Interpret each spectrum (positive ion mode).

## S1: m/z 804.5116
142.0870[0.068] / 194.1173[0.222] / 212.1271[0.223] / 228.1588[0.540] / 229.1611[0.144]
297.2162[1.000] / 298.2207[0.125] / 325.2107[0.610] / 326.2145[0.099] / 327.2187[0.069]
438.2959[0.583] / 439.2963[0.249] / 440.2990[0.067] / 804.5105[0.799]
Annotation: Fragment formulas: 438.2959 C23H40N3O5+, 325.2107 C17H29N2O4+, 297.2162 C16H29N2O3+. Likely formula C42H69N5O10 ([M+H]+, ion C42H70N5O10+). Retention 6.4 min.
Possible structures for C42H69N5O10 [M+H]+ (probability): Viequeamide a, C#CCCCC1OC(=O)C(C(C)O)N=C(O)C(C(C)C)N(C)C(=O)C2CCCN2C(=O)C(C(C)CC)OC(=O)C(C(C)C)N(C)C(=O)C(C(C)C)N=C(O)C1(C)C 0.44; C#CCCCC1OC(=O)C(CC)NC(=O)C(C(C)C)N(C)C(=O)C2CCCN2C(=O)C(C(C)CC)OC(=O)C(C(C)C)N(C)C(=O)C(C(C)C)NC(=O)C1(C)CO (in silico) 0.05; none of these 0.51

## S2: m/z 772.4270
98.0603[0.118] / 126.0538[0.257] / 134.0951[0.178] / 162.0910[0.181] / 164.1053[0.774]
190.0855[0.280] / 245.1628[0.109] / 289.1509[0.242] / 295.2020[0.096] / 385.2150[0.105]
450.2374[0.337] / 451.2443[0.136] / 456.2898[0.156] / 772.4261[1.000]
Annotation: Peaks explained: 450.2374 C26H32N3O4+, 190.0855 C11H12NO2+, 162.0910 C10H12NO+, 126.0538 C6H8NO2+. Likely formula C43H57N5O8 ([M+H]+, ion C43H58N5O8+). Retention 4.9 min.

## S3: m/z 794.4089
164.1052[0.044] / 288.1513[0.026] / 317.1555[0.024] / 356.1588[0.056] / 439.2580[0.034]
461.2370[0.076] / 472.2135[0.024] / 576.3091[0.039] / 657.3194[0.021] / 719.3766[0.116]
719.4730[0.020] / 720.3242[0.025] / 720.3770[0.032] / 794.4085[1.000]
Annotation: Likely formula C43H57N5O8 ([M+Na]+, ion C43H57N5NaO8+). This ion alone may not settle the call. Retention 4.9 min.

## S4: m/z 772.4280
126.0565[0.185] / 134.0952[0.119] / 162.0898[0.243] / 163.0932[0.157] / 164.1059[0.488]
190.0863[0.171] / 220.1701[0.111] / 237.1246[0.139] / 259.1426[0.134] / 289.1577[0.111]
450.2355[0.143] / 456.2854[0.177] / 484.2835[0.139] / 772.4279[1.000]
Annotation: Likely formula C43H57N5O8 ([M+H]+, ion C43H58N5O8+). Retention 4.9 min.

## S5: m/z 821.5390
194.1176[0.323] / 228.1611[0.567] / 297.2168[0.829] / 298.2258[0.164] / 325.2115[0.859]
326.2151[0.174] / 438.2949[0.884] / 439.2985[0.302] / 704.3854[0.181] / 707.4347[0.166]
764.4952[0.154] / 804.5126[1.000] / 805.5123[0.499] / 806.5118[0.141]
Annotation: Likely formula C42H69N5O10 ([M+NH4]+, ion C42H73N6O10+). Retention 6.4 min.

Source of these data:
Organism: Alcyonacea (coral)
Acquired on: maXis 4G
Preparation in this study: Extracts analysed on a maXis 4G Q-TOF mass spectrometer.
This injection: method: maXis 4G, LC-MS/MS; material: coral extract
Title: SIO coral
MassIVE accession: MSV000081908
